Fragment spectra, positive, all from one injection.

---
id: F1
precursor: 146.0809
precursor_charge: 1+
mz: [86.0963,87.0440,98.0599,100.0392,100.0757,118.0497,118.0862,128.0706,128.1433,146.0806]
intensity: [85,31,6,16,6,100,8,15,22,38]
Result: Ion C6H12NO3+, likely [M+H]+ of C6H11NO3; structure open. Estimated probability 0.98. Retention time: 36 s.

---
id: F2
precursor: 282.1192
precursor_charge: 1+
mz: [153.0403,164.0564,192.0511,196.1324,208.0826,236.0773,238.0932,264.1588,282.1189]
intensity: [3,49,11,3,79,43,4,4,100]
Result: Assigned ions: 238.0932 C9H12N5O3+, 236.0773 C9H10N5O3+, 208.0826 C8H10N5O2+, 192.0511 C7H6N5O2+, 164.0564 C6H6N5O+. Ion C11H16N5O4+, likely [M+H]+ of C11H15N5O4; structure open. Likely class: Imidazopyrimidines. Estimated probability 0.95. Retention time: 38 s.

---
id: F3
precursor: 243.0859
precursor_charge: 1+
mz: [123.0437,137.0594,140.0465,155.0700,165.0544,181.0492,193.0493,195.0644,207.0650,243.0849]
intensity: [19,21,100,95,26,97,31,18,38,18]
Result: Assigned ions: 181.0492 C9H9O4+, 155.0700 C8H11O3+. Ion C11H15O6+, likely [M+H]+ of C11H14O6; structure open. Likely class: Organooxygen compounds. Estimated probability 1.00. Retention time: 64 s.
Candidates for C11H14O6 [M+H]+, with the chance of each: 2,3-dihydroxy-1-(4-hydroxy-3,5-dimethoxyphenyl)propan-1-one, COc1cc(C(=O)C(O)CO)cc(OC)c1O, p=0.48 | methyl 2-hydroxy-2-(4-hydroxy-3,5-dimethoxyphenyl)acetate, COC(=O)C(O)c1cc(OC)c(O)c(OC)c1, p=0.04 | something else, p=0.48

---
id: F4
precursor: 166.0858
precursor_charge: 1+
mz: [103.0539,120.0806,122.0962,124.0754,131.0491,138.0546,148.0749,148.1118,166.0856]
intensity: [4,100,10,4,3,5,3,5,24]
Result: The precursor loses CH2O2 (formic acid (or H2O + CO)) to 120.0806. Diagnostic: 120.0806 phenylalanine immonium. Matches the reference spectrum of Phenylalanine. Formula C9H11NO2, ion [M+H]+, structure NC(Cc1ccccc1)C(=O)O. A positional isomer or stereoisomer could give the same spectrum. Class: Organic acids and derivatives / Carboxylic acids and derivatives. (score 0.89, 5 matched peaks). Retention time: 31 s.

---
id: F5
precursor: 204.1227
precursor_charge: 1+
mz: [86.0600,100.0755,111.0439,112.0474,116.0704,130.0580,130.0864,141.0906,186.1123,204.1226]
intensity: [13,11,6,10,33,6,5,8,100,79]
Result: Fragments: 186.1123 C9H16NO3+, 116.0704 C5H10NO2+, 86.0600 C4H8NO+. Composition C9H18NO4+; not identified further. Estimated probability 0.99. Retention time: 47 s.

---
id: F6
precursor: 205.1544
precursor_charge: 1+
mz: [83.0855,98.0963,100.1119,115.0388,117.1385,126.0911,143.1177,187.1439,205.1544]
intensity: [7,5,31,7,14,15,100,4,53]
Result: Peaks explained: 143.1177 C7H15N2O+, 126.0911 C7H12NO+, 117.1385 C6H17N2+, 100.1119 C6H14N+. Composition C9H21N2O3+; not identified further. Likely class: Carboxylic acids and derivatives. Estimated probability 1.00. Retention time: 28 s.

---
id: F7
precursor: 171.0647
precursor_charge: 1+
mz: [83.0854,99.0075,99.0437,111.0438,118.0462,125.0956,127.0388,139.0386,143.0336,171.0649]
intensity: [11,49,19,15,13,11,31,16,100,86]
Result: Assigned ions: 143.0336 C6H7O4+, 139.0386 C7H7O3+, 127.0388 C6H7O3+, 111.0438 C6H7O2+, 99.0437 C5H7O2+, 99.0075 C4H3O3+. Composition C8H11O4+; not identified further. Estimated probability 0.99. Retention time: 56 s.

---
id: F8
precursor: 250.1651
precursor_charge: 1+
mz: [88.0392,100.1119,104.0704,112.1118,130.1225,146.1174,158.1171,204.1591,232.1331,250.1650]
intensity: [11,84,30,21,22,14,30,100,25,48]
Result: Main product ions: 204.1591 C10H22NO3+, 104.0704 C4H10NO2+, 100.1119 C6H14N+. Ion C11H24NO5+, likely [M+H]+ of C11H23NO5; structure open. Estimated probability 0.99. Retention time: 41 s.
Candidates for C11H23NO5 [M+H]+, with the chance of each: CCCCCC(NCC(O)C(O)CO)C(=O)O (in silico), p=0.09 | CCCCCC(NC(CO)(CO)CO)C(=O)O (in silico), p=0.03 | something else, p=0.88

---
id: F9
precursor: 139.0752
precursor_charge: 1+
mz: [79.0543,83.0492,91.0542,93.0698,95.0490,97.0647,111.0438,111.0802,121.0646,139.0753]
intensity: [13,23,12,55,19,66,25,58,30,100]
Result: Composition C8H11O2+; not identified further. Estimated probability 1.00. Retention time: 31 s.

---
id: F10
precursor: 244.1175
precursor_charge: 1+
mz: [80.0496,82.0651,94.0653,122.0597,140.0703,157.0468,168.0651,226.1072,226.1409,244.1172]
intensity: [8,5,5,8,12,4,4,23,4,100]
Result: Fragments: 226.1072 C11H16NO4+, 140.0703 C7H10NO2+. Composition C11H18NO5+; not identified further. Estimated probability 0.98. Retention time: 43 s.

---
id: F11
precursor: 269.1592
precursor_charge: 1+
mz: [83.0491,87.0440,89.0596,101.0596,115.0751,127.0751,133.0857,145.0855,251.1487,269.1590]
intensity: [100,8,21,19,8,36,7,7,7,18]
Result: Fragments: 127.0751 C7H11O2+, 115.0751 C6H11O2+, 101.0596 C5H9O2+, 89.0596 C4H9O2+, 87.0440 C4H7O2+, 83.0491 C5H7O+. Ion C11H25O7+, likely [M+H]+ of C11H24O7; structure open. Likely class: Organooxygen compounds. Estimated probability 1.00. Retention time: 33 s.
Candidates for C11H24O7 [M+H]+, with the chance of each: OCCOCCOCCOCC(CO)(CO)CO, p=0.14 | OCCOCC(CO)(COCCO)COCCO, p=0.03 | OCCOCCC(O)C(O)(CO)CCOCCO, p=0.03 | something else, p=0.80

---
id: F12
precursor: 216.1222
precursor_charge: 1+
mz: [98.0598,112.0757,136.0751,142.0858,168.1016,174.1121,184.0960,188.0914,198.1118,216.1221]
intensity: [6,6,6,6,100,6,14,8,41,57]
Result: Assigned ions: 198.1118 C10H16NO3+, 184.0960 C9H14NO3+, 168.1016 C9H14NO2+. Composition C10H18NO4+; not identified further. Estimated probability 0.93. Retention time: 44 s.

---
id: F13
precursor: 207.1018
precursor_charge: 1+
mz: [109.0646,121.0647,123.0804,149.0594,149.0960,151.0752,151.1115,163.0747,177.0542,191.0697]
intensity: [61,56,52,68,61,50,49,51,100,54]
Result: Main product ions: 177.0542 C10H9O3+, 149.0960 C10H13O+, 149.0594 C9H9O2+. Tentative composition C12H15O3+. Estimated probability 0.78. Retention time: 48 s.

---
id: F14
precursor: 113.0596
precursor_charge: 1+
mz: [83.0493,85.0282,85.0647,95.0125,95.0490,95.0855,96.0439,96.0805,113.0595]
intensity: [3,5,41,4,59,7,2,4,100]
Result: Fragments: 95.0490 C6H7O+, 85.0647 C5H9O+, 85.0282 C4H5O2+, 83.0493 C5H7O+. Ion C6H9O2+, likely [M+H]+ of C6H8O2; structure open. Estimated probability 0.92. Retention time: 53 s.
Candidates for C6H8O2 [M+H]+, with the chance of each: 3-Methyl-1,2-cyclopentanedione, CC1CCC(=O)C1=O, p=0.13 | 4-methyl-2-oxopent-3-enal, CC(C)=CC(=O)C=O, p=0.06 | 2-methylpent-2-enedial, CC(C=O)=CCC=O, p=0.03 | something else, p=0.78

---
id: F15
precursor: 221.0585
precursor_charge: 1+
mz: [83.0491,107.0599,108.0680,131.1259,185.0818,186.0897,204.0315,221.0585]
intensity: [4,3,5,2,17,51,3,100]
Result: Assigned ions: 204.0315 C10H7ClN3+, 185.0818 C10H9N4+, 107.0599 C6H7N2+. Composition C10H10ClN4+; not identified further. Estimated probability 1.00. Retention time: 35 s.

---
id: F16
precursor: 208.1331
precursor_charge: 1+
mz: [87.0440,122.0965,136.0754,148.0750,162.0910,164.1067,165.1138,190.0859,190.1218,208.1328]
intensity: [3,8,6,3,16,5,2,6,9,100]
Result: Fragments: 190.1218 C12H16NO+, 162.0910 C10H12NO+, 122.0965 C8H12N+. Composition C12H18NO2+; not identified further. Estimated probability 0.99. Retention time: 47 s.

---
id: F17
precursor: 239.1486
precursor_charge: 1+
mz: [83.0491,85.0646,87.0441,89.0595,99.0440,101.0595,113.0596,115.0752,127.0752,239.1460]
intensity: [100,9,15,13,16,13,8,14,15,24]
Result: Assigned ions: 99.0440 C5H7O2+, 83.0491 C5H7O+. Ion C10H23O6+, likely [M+H]+ of C10H22O6; structure open. Estimated probability 0.97. Retention time: 37 s.

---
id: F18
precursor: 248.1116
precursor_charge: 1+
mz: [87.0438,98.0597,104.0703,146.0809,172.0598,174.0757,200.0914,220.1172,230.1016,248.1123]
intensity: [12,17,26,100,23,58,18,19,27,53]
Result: Main product ions: 230.1016 C10H16NO5+, 174.0757 C7H12NO4+, 146.0809 C6H12NO3+, 104.0703 C4H10NO2+. Tentative composition C10H18NO6+. Estimated probability 0.83. Retention time: 29 s.

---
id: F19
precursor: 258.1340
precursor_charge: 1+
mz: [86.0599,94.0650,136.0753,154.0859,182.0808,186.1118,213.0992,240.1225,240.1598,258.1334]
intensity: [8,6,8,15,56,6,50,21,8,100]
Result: Ion C12H20NO5+, likely [M+H]+ of C12H19NO5; structure open. Estimated probability 0.94. Retention time: 32 s.

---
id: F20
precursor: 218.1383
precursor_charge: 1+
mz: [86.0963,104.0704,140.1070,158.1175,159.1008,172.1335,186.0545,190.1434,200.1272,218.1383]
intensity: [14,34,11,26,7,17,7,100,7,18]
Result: Composition C10H20NO4+; not identified further. Estimated probability 1.00. Retention time: 57 s.

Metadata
Study organism: Homo sapiens
Acquired on: Q Exactive
Preparation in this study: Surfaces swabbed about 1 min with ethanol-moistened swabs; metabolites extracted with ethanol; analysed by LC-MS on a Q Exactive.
Material: surface swab
Extract: ethanol
Setting: house
Data set: Homechem LCMS data
